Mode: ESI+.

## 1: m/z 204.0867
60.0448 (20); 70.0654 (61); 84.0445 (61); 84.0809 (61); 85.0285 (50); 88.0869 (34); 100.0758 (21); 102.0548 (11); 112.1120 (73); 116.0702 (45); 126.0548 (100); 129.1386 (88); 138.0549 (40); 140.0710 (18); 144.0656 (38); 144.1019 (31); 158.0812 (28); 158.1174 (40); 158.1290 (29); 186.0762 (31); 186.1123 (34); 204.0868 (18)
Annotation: Ion formula C8H14NO5+; adduct and structure open. (p = 0.99). It comes off at 0.4 min.
Peak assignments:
- 60.0448 C2H6NO+
- 70.0654 C4H8N+
- 84.0445 C4H6NO+
- 84.0809 C5H10N+
- 85.0285 C4H5O2+
- 100.0758 C5H10NO+
- 102.0548 C4H8NO2+
- 116.0702 C5H10NO2+
- 126.0548 C6H8NO2+
- 138.0549 C7H8NO2+
- 140.0710 C7H10NO2+
- 144.0656 C6H10NO3+
- 158.0812 C7H12NO3+
- 186.0762 C8H12NO4+
- 204.0868 C8H14NO5+ (precursor)

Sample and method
Species: Rattus
MS platform: Q Exactive
Preparation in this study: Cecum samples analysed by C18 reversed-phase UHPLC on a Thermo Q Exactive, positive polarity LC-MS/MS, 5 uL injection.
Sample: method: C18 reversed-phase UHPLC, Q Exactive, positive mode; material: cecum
Study: SEED - Rat Cecum
